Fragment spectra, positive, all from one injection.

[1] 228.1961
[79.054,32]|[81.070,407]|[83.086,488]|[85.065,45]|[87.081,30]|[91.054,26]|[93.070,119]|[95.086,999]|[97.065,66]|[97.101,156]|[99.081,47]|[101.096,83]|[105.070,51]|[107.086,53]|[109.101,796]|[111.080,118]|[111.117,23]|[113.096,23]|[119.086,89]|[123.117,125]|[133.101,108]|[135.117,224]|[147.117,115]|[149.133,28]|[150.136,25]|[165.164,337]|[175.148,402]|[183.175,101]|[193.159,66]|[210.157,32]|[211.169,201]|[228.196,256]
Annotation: Ion formula C13H26NO2+; adduct and structure open. It comes off at 448 s.
Peaks: m/z 228.196 precursor; m/z 211.169 C13H23O2+ loss of NH3; m/z 193.159 C13H21O+ loss of H2O + NH3; m/z 183.175 C12H23O+ loss of CH3NO; m/z 175.148 C13H19+ loss of 2 H2O + NH3; m/z 165.164 C12H21+ loss of CH5NO2; m/z 147.117 C11H15+ loss of C2H11NO2; m/z 135.117 C10H15+ loss of C3H11NO2; m/z 133.101 C10H13+ loss of C3H13NO2; m/z 123.117 C9H15+; m/z 119.086 C9H11+; m/z 111.080 C7H11O+; m/z 109.101 C8H13+; m/z 107.086 C8H11+; m/z 105.070 C8H9+; m/z 101.096 C6H13O+; m/z 99.081 C6H11O+; m/z 97.101 C7H13+; m/z 97.065 C6H9O+; m/z 95.086 C7H11+; m/z 93.070 C7H9+; m/z 85.065 C5H9O+; m/z 83.086 C6H11+; m/z 81.070 C6H9+

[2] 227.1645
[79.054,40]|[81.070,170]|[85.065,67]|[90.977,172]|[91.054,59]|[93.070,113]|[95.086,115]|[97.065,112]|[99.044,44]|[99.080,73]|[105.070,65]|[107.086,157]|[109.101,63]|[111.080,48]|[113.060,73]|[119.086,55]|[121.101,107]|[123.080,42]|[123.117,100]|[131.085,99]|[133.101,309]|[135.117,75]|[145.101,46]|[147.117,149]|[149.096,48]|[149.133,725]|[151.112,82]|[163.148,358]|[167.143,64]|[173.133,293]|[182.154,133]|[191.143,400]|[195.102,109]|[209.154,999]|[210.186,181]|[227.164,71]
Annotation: Ion formula C13H23O3+; adduct and structure open. It comes off at 451 s.
Peaks: m/z 227.164 precursor; m/z 209.154 C13H21O2+ loss of H2O; m/z 191.143 C13H19O+ loss of 2 H2O; m/z 173.133 C13H17+ loss of 3 H2O; m/z 167.143 C11H19O+ loss of C2H4O2; m/z 163.148 C12H19+ loss of CH2O2 + H2O; m/z 151.112 C10H15O+ loss of C3H8O2; m/z 149.133 C11H17+ loss of C2H6O3; m/z 149.096 C10H13O+ loss of C3H10O2; m/z 147.117 C11H15+ loss of C2H8O3; m/z 145.101 C11H13+ loss of C2H10O3; m/z 135.117 C10H15+ loss of C3H8O3; m/z 133.101 C10H13+ loss of C3H10O3; m/z 131.085 C10H11+ loss of C3H12O3; m/z 123.117 C9H15+; m/z 119.086 C9H11+; m/z 113.060 C6H9O2+; m/z 111.080 C7H11O+; m/z 109.101 C8H13+; m/z 107.086 C8H11+; m/z 105.070 C8H9+; m/z 99.080 C6H11O+; m/z 99.044 C5H7O2+; m/z 97.065 C6H9O+; m/z 95.086 C7H11+; m/z 93.070 C7H9+; m/z 91.054 C7H7+; m/z 85.065 C5H9O+; m/z 81.070 C6H9+

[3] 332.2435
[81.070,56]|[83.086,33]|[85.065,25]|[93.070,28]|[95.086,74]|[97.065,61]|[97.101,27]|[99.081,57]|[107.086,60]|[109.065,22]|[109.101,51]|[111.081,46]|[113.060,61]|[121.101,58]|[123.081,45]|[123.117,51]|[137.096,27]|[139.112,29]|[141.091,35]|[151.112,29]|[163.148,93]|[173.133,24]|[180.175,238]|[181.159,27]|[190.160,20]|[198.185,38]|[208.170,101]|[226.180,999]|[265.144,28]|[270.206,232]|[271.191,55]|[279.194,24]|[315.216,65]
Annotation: Ion formula C17H34NO5+; adduct and structure open. It comes off at 443 s.
Peaks: m/z 271.191 C15H27O4+ loss of C2H7NO; m/z 270.206 C15H28NO3+ loss of C2H6O2; m/z 226.180 C13H24NO2+; m/z 180.175 C12H22N+; m/z 163.148 C12H19+; m/z 123.117 C9H15+; m/z 113.060 C6H9O2+; m/z 111.081 C7H11O+; m/z 109.101 C8H13+; m/z 107.086 C8H11+; m/z 99.081 C6H11O+; m/z 97.065 C6H9O+; m/z 95.086 C7H11+; m/z 81.070 C6H9+

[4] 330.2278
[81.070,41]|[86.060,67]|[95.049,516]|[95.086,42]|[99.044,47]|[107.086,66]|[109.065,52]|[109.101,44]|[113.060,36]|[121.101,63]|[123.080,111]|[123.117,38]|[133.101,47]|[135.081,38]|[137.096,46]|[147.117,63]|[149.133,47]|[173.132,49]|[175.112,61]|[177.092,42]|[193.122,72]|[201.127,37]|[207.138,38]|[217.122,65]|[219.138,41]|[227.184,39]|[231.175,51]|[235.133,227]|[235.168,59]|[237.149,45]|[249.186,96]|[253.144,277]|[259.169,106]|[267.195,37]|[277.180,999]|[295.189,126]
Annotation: Ion C17H32NO5+, likely [M+NH4]+ of C17H28O5; structure open. It comes off at 454 s.
Peaks: m/z 277.180 C17H25O3+ loss of 2 H2O + NH3; m/z 259.169 C17H23O2+ loss of H9NO3; m/z 253.144 C14H21O4+ loss of C3H11NO; m/z 249.186 C16H25O2+ loss of CH7NO3; m/z 237.149 C14H21O3+ loss of C3H11NO2; m/z 235.133 C14H19O3+ loss of C3H13NO2; m/z 231.175 C16H23O+ loss of CH9NO4; m/z 219.138 C14H19O2+; m/z 217.122 C14H17O2+; m/z 177.092 C11H13O2+; m/z 175.112 C12H15O+; m/z 173.132 C13H17+; m/z 149.133 C11H17+; m/z 147.117 C11H15+; m/z 137.096 C9H13O+; m/z 133.101 C10H13+; m/z 109.101 C8H13+; m/z 109.065 C7H9O+; m/z 107.086 C8H11+; m/z 99.044 C5H7O2+; m/z 95.086 C7H11+; m/z 95.049 C6H7O+; m/z 81.070 C6H9+

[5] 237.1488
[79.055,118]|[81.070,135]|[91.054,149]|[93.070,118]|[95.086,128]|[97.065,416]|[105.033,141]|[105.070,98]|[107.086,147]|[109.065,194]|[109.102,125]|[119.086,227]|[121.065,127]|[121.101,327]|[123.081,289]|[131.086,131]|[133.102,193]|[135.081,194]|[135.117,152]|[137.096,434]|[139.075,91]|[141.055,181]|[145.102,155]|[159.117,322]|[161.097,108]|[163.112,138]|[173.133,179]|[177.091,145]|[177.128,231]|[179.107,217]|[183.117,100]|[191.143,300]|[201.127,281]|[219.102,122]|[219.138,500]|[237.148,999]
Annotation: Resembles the [M+H-2H2O]+ spectrum of Dihydroartemisinin (CC1CCC2C(C)C(O)OC3OC4(C)CCC1C32OO4, m/z 249.1485); the precursor differs by -C. That gives C14H21O3+. The formula is firmer than the structure. It comes off at 456 s.
Peaks: m/z 237.148 precursor; m/z 219.138 C14H19O2+ loss of H2O; m/z 201.127 C14H17O+ loss of 2 H2O; m/z 191.143 C13H19O+ loss of CH2O2; m/z 179.107 C11H15O2+ loss of C3H6O; m/z 177.128 C12H17O+ loss of C2H4O2; m/z 173.133 C13H17+ loss of CH2O2 + H2O; m/z 163.112 C11H15O+ loss of C3H6O2; m/z 161.097 C11H13O+ loss of C3H8O2; m/z 159.117 C12H15+ loss of C2H6O3; m/z 145.102 C11H13+ loss of C3H8O3; m/z 139.075 C8H11O2+ loss of C6H10O; m/z 137.096 C9H13O+; m/z 135.117 C10H15+; m/z 135.081 C9H11O+; m/z 133.102 C10H13+; m/z 131.086 C10H11+; m/z 121.065 C8H9O+; m/z 119.086 C9H11+; m/z 109.102 C8H13+; m/z 109.065 C7H9O+; m/z 107.086 C8H11+; m/z 105.070 C8H9+; m/z 97.065 C6H9O+; m/z 95.086 C7H11+; m/z 93.070 C7H9+; m/z 91.054 C7H7+; m/z 81.070 C6H9+; m/z 79.055 C6H7+

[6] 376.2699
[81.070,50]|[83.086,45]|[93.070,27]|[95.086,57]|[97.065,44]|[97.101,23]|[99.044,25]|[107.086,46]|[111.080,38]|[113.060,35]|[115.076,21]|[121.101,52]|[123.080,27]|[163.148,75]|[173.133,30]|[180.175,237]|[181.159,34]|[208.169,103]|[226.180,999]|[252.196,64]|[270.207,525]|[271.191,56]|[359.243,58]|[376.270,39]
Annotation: Ion formula C19H38NO6+; adduct and structure open. It comes off at 449 s.
Peaks: m/z 376.270 precursor; m/z 359.243 C19H35O6+ loss of NH3; m/z 271.191 C15H27O4+; m/z 270.207 C15H28NO3+; m/z 226.180 C13H24NO2+; m/z 180.175 C12H22N+; m/z 163.148 C12H19+; m/z 107.086 C8H11+; m/z 97.065 C6H9O+; m/z 95.086 C7H11+; m/z 83.086 C6H11+; m/z 81.070 C6H9+

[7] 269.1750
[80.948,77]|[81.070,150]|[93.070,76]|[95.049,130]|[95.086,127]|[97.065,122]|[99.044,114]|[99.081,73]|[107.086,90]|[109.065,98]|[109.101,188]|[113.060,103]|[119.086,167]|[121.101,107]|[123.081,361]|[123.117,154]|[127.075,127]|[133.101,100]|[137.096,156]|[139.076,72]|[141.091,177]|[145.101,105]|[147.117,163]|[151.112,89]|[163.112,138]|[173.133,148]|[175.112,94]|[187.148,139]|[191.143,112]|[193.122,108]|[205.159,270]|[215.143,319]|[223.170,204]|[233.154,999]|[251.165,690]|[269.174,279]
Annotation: Ion formula C15H25O4+; adduct and structure open. It comes off at 457 s.
Peaks: m/z 269.174 precursor; m/z 251.165 C15H23O3+ loss of H2O; m/z 233.154 C15H21O2+ loss of 2 H2O; m/z 223.170 C14H23O2+ loss of CH2O2; m/z 215.143 C15H19O+ loss of 3 H2O; m/z 205.159 C14H21O+ loss of CH2O2 + H2O; m/z 193.122 C12H17O2+ loss of C3H8O2; m/z 191.143 C13H19O+ loss of C2H6O3; m/z 187.148 C14H19+ loss of CH6O4; m/z 175.112 C12H15O+ loss of C3H10O3; m/z 173.133 C13H17+ loss of C2H8O4; m/z 163.112 C11H15O+; m/z 151.112 C10H15O+; m/z 147.117 C11H15+; m/z 145.101 C11H13+; m/z 141.091 C8H13O2+; m/z 139.076 C8H11O2+; m/z 137.096 C9H13O+; m/z 133.101 C10H13+; m/z 127.075 C7H11O2+; m/z 123.117 C9H15+; m/z 119.086 C9H11+; m/z 113.060 C6H9O2+; m/z 109.101 C8H13+; m/z 109.065 C7H9O+; m/z 107.086 C8H11+; m/z 99.081 C6H11O+; m/z 99.044 C5H7O2+; m/z 97.065 C6H9O+; m/z 95.086 C7H11+; m/z 95.049 C6H7O+; m/z 93.070 C7H9+; m/z 81.070 C6H9+

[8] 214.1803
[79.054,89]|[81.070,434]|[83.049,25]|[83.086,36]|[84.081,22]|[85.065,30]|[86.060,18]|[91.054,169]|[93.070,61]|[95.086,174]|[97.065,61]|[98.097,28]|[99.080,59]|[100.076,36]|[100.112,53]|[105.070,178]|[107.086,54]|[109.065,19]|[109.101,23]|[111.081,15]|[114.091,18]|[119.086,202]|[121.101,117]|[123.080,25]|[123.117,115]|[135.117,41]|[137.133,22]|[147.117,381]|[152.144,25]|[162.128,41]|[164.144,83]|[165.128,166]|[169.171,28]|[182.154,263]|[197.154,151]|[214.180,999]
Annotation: Ion formula C12H24NO2+; adduct and structure open. It comes off at 450 s.
Peaks: m/z 214.180 precursor; m/z 197.154 C12H21O2+ loss of NH3; m/z 182.154 C11H20NO+ loss of CH4O; m/z 165.128 C11H17O+ loss of CH7NO; m/z 164.144 C11H18N+ loss of CH6O2; m/z 162.128 C11H16N+ loss of CH8O2; m/z 152.144 C10H18N+ loss of C2H6O2; m/z 147.117 C11H15+ loss of CH9NO2; m/z 137.133 C10H17+ loss of C2H7NO2; m/z 135.117 C10H15+ loss of C2H9NO2; m/z 123.117 C9H15+ loss of C3H9NO2; m/z 119.086 C9H11+ loss of C3H13NO2; m/z 114.091 C6H12NO+; m/z 109.101 C8H13+; m/z 109.065 C7H9O+; m/z 107.086 C8H11+; m/z 105.070 C8H9+; m/z 100.112 C6H14N+; m/z 100.076 C5H10NO+; m/z 99.080 C6H11O+; m/z 98.097 C6H12N+; m/z 97.065 C6H9O+; m/z 95.086 C7H11+; m/z 93.070 C7H9+; m/z 91.054 C7H7+; m/z 86.060 C4H8NO+; m/z 85.065 C5H9O+; m/z 84.081 C5H10N+; m/z 83.086 C6H11+; m/z 83.049 C5H7O+; m/z 81.070 C6H9+; m/z 79.054 C6H7+

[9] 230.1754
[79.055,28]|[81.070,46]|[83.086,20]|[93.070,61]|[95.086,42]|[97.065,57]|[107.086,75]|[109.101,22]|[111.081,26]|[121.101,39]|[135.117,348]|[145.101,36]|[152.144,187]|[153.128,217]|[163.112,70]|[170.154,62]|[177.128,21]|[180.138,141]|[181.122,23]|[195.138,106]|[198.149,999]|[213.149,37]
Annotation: Ion formula C12H24NO3+; adduct and structure open. Class: Fatty Acyls. It comes off at 437 s.
Peaks: m/z 198.149 C11H20NO2+ loss of CH4O; m/z 195.138 C12H19O2+ loss of H2O + NH3; m/z 180.138 C11H18NO+ loss of CH6O2; m/z 170.154 C10H20NO+ loss of C2H4O2; m/z 163.112 C11H15O+ loss of CH9NO2; m/z 153.128 C10H17O+ loss of C2H7NO2; m/z 152.144 C10H18N+ loss of C2H6O3; m/z 135.117 C10H15+ loss of C2H9NO3; m/z 107.086 C8H11+; m/z 97.065 C6H9O+; m/z 95.086 C7H11+; m/z 93.070 C7H9+; m/z 81.070 C6H9+

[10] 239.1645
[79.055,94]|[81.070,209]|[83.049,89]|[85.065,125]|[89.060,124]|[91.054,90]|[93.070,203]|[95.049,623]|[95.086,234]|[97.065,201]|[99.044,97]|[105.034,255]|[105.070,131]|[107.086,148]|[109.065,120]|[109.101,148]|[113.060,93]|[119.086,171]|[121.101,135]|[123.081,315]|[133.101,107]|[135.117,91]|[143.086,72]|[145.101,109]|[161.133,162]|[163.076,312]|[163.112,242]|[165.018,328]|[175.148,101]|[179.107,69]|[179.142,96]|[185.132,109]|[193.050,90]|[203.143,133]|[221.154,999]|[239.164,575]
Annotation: Ion formula C14H23O3+; adduct and structure open. It comes off at 441 s.
Peaks: m/z 239.164 precursor; m/z 221.154 C14H21O2+ loss of H2O; m/z 203.143 C14H19O+ loss of 2 H2O; m/z 185.132 C14H17+ loss of 3 H2O; m/z 179.142 C12H19O+ loss of C2H4O2; m/z 179.107 C11H15O2+ loss of C3H8O; m/z 175.148 C13H19+ loss of CH2O2 + H2O; m/z 163.112 C11H15O+ loss of C3H8O2; m/z 161.133 C12H17+ loss of C2H6O3; m/z 145.101 C11H13+ loss of C3H10O3; m/z 143.086 C11H11+ loss of C3H12O3; m/z 135.117 C10H15+; m/z 133.101 C10H13+; m/z 119.086 C9H11+; m/z 113.060 C6H9O2+; m/z 109.101 C8H13+; m/z 109.065 C7H9O+; m/z 107.086 C8H11+; m/z 105.070 C8H9+; m/z 105.034 C7H5O+; m/z 99.044 C5H7O2+; m/z 97.065 C6H9O+; m/z 95.086 C7H11+; m/z 95.049 C6H7O+; m/z 93.070 C7H9+; m/z 91.054 C7H7+; m/z 85.065 C5H9O+; m/z 83.049 C5H7O+; m/z 81.070 C6H9+; m/z 79.055 C6H7+

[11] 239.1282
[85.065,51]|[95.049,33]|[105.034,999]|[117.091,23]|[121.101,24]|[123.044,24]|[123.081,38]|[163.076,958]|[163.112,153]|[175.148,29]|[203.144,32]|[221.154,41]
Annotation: Ion C13H19O4+, likely [M+H]+ of C13H18O4; structure open. It comes off at 445 s.
Peaks: m/z 163.112 C11H15O+ loss of C2H4O3; m/z 163.076 C10H11O2+ loss of C3H8O2; m/z 105.034 C7H5O+; m/z 85.065 C5H9O+

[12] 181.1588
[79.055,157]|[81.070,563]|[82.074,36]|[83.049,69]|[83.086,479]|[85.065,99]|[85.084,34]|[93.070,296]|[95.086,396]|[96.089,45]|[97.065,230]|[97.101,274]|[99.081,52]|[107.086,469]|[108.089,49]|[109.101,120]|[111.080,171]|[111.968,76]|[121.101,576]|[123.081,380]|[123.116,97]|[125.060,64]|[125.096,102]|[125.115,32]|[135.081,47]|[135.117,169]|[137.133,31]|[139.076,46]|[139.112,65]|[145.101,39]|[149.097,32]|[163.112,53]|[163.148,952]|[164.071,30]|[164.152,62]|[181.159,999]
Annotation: Ion formula C12H21O+; adduct and structure open. It comes off at 431 s.
Peaks: m/z 181.159 precursor; m/z 163.148 C12H19+ loss of H2O; m/z 139.112 C9H15O+ loss of C3H6; m/z 135.117 C10H15+ loss of C2H6O; m/z 125.096 C8H13O+ loss of C4H8; m/z 123.116 C9H15+ loss of C3H6O; m/z 111.080 C7H11O+ loss of C5H10; m/z 109.101 C8H13+ loss of C4H8O; m/z 107.086 C8H11+ loss of C4H10O; m/z 99.081 C6H11O+ loss of C6H10; m/z 97.101 C7H13+ loss of C5H8O; m/z 97.065 C6H9O+ loss of C6H12; m/z 95.086 C7H11+ loss of C5H10O; m/z 93.070 C7H9+ loss of C5H12O; m/z 85.065 C5H9O+ loss of C7H12; m/z 83.086 C6H11+ loss of C6H10O; m/z 83.049 C5H7O+ loss of C7H14; m/z 81.070 C6H9+; m/z 79.055 C6H7+

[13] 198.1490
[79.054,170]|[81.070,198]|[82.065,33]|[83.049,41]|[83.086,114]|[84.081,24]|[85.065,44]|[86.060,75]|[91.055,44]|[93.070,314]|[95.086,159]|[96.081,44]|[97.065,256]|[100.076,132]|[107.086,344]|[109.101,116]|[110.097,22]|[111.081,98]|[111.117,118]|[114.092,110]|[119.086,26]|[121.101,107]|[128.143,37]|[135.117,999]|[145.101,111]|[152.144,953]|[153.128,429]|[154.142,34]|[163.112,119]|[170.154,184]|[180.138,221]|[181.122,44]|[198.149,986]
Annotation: Ion formula C11H20NO2+; adduct and structure open. It comes off at 437 s.
Peaks: m/z 198.149 precursor; m/z 181.122 C11H17O2+ loss of NH3; m/z 180.138 C11H18NO+ loss of H2O; m/z 170.154 C10H20NO+ loss of CO; m/z 163.112 C11H15O+ loss of H2O + NH3; m/z 153.128 C10H17O+ loss of CH3NO; m/z 152.144 C10H18N+ loss of CH2O2; m/z 145.101 C11H13+ loss of 2 H2O + NH3; m/z 135.117 C10H15+ loss of CH5NO2; m/z 114.092 C6H12NO+ loss of C5H8O; m/z 111.117 C8H15+ loss of C3H5NO2; m/z 111.081 C7H11O+ loss of C4H9NO; m/z 109.101 C8H13+ loss of C3H7NO2; m/z 107.086 C8H11+ loss of C3H9NO2; m/z 100.076 C5H10NO+ loss of C6H10O; m/z 97.065 C6H9O+; m/z 96.081 C6H10N+; m/z 95.086 C7H11+; m/z 93.070 C7H9+; m/z 91.055 C7H7+; m/z 86.060 C4H8NO+; m/z 85.065 C5H9O+; m/z 83.086 C6H11+; m/z 83.049 C5H7O+; m/z 81.070 C6H9+; m/z 79.054 C6H7+

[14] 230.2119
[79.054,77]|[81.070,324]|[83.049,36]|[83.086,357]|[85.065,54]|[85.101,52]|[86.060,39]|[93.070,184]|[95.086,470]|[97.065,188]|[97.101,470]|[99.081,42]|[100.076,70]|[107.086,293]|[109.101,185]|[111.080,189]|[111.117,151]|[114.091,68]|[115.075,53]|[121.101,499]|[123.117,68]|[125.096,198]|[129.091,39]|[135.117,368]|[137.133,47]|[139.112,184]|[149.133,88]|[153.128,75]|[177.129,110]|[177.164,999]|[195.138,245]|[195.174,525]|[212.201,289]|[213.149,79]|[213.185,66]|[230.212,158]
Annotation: Ion formula C13H28NO2+; adduct and structure open. It comes off at 442 s.
Peaks: m/z 230.212 precursor; m/z 213.185 C13H25O2+ loss of NH3; m/z 212.201 C13H26NO+ loss of H2O; m/z 195.174 C13H23O+ loss of H2O + NH3; m/z 177.164 C13H21+ loss of 2 H2O + NH3; m/z 153.128 C10H17O+ loss of C3H11NO; m/z 149.133 C11H17+ loss of C2H11NO2; m/z 137.133 C10H17+ loss of C3H11NO2; m/z 135.117 C10H15+ loss of C3H13NO2; m/z 125.096 C8H13O+; m/z 123.117 C9H15+; m/z 115.075 C6H11O2+; m/z 114.091 C6H12NO+; m/z 111.117 C8H15+; m/z 111.080 C7H11O+; m/z 109.101 C8H13+; m/z 107.086 C8H11+; m/z 100.076 C5H10NO+; m/z 99.081 C6H11O+; m/z 97.101 C7H13+; m/z 97.065 C6H9O+; m/z 95.086 C7H11+; m/z 93.070 C7H9+; m/z 85.101 C6H13+; m/z 85.065 C5H9O+; m/z 83.086 C6H11+; m/z 81.070 C6H9+; m/z 79.054 C6H7+

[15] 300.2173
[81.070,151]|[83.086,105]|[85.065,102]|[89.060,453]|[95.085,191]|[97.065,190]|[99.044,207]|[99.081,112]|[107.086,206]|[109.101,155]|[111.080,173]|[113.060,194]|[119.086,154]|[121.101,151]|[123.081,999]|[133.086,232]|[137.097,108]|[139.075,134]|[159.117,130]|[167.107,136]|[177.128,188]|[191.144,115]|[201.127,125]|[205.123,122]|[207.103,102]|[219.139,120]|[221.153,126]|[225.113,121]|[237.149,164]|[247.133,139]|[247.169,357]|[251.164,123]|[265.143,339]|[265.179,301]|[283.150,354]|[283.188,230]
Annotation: Ion formula C16H30NO4+; adduct and structure open. It comes off at 457 s.
Peaks: m/z 251.164 C15H23O3+ loss of CH7NO; m/z 247.169 C16H23O2+ loss of 2 H2O + NH3; m/z 237.149 C14H21O3+ loss of C2H9NO; m/z 221.153 C14H21O2+ loss of C2H9NO2; m/z 219.139 C14H19O2+ loss of C2H11NO2; m/z 205.123 C13H17O2+ loss of C3H13NO2; m/z 201.127 C14H17O+ loss of C2H13NO3; m/z 191.144 C13H19O+; m/z 167.107 C10H15O2+; m/z 159.117 C12H15+; m/z 139.075 C8H11O2+; m/z 137.097 C9H13O+; m/z 119.086 C9H11+; m/z 113.060 C6H9O2+; m/z 111.080 C7H11O+; m/z 109.101 C8H13+; m/z 107.086 C8H11+; m/z 99.081 C6H11O+; m/z 99.044 C5H7O2+; m/z 97.065 C6H9O+; m/z 95.085 C7H11+; m/z 85.065 C5H9O+; m/z 83.086 C6H11+; m/z 81.070 C6H9+

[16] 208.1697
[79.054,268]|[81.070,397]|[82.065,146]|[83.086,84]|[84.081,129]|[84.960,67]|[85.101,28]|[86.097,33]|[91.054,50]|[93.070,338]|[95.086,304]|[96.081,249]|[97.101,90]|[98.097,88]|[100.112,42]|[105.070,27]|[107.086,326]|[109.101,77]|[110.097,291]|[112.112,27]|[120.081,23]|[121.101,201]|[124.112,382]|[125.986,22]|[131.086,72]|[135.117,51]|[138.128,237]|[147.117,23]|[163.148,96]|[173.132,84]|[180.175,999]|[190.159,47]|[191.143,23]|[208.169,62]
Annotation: Ion formula C13H22NO+; adduct and structure open. It comes off at 432 s.
Peaks: m/z 208.169 precursor; m/z 190.159 C13H20N+ loss of H2O; m/z 180.175 C12H22N+ loss of CO; m/z 173.132 C13H17+ loss of H2O + NH3; m/z 163.148 C12H19+ loss of CH3NO; m/z 138.128 C9H16N+ loss of C4H6O; m/z 135.117 C10H15+ loss of C3H7NO; m/z 131.086 C10H11+ loss of C3H11NO; m/z 124.112 C8H14N+ loss of C5H8O; m/z 110.097 C7H12N+ loss of C6H10O; m/z 109.101 C8H13+ loss of C5H9NO; m/z 107.086 C8H11+; m/z 100.112 C6H14N+; m/z 98.097 C6H12N+; m/z 97.101 C7H13+; m/z 96.081 C6H10N+; m/z 95.086 C7H11+; m/z 93.070 C7H9+; m/z 91.054 C7H7+; m/z 84.081 C5H10N+; m/z 83.086 C6H11+; m/z 82.065 C5H8N+; m/z 81.070 C6H9+; m/z 79.054 C6H7+
Chance of each structure for C13H23NO2 [M+H-H2O]+: 12-cyanododecanoic acid, N#CCCCCCCCCCCCC(=O)O 0.16; other 0.84

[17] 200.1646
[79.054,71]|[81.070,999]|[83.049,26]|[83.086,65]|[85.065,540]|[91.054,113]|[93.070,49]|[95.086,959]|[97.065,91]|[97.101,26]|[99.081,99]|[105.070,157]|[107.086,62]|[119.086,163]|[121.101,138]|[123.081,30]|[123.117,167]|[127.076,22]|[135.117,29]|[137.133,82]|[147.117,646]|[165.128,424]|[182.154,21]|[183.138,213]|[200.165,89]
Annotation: Ion formula C11H22NO2+; adduct and structure open. It comes off at 450 s.
Peaks: m/z 200.165 precursor; m/z 183.138 C11H19O2+ loss of NH3; m/z 165.128 C11H17O+ loss of H2O + NH3; m/z 147.117 C11H15+ loss of 2 H2O + NH3; m/z 137.133 C10H17+ loss of CH5NO2; m/z 123.117 C9H15+ loss of C2H7NO2; m/z 119.086 C9H11+ loss of C2H11NO2; m/z 107.086 C8H11+ loss of C3H11NO2; m/z 105.070 C8H9+ loss of C3H13NO2; m/z 99.081 C6H11O+; m/z 97.065 C6H9O+; m/z 95.086 C7H11+; m/z 93.070 C7H9+; m/z 91.054 C7H7+; m/z 85.065 C5H9O+; m/z 83.086 C6H11+; m/z 81.070 C6H9+; m/z 79.054 C6H7+

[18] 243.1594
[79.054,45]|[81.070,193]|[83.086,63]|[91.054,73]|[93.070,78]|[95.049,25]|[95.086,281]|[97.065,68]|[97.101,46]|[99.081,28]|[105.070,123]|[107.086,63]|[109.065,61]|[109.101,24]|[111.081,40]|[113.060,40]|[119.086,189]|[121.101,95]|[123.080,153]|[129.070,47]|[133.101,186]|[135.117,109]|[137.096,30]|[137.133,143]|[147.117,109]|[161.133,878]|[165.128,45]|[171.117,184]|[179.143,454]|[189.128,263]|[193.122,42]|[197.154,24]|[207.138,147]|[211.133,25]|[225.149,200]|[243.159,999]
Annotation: Ion formula C13H23O4+; adduct and structure open. It comes off at 458 s.
Peaks: m/z 243.159 precursor; m/z 225.149 C13H21O3+ loss of H2O; m/z 207.138 C13H19O2+ loss of 2 H2O; m/z 193.122 C12H17O2+ loss of CH6O2; m/z 189.128 C13H17O+ loss of 3 H2O; m/z 179.143 C12H19O+ loss of CH2O2 + H2O; m/z 171.117 C13H15+ loss of H8O4; m/z 165.128 C11H17O+ loss of C2H6O3; m/z 161.133 C12H17+ loss of CH6O4; m/z 147.117 C11H15+ loss of C2H8O4; m/z 137.133 C10H17+; m/z 135.117 C10H15+; m/z 133.101 C10H13+; m/z 129.070 C10H9+; m/z 119.086 C9H11+; m/z 113.060 C6H9O2+; m/z 111.081 C7H11O+; m/z 109.065 C7H9O+; m/z 107.086 C8H11+; m/z 105.070 C8H9+; m/z 97.101 C7H13+; m/z 97.065 C6H9O+; m/z 95.086 C7H11+; m/z 93.070 C7H9+; m/z 91.054 C7H7+; m/z 83.086 C6H11+; m/z 81.070 C6H9+; m/z 79.054 C6H7+

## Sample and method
Source given for the study: Ocean Environmental Samples
Mass spectrometer: Q Exactive
Sample metadata: method: Q Exactive LC-MS
Project: 220420 PlumesBlooms EnvMetabOrbi
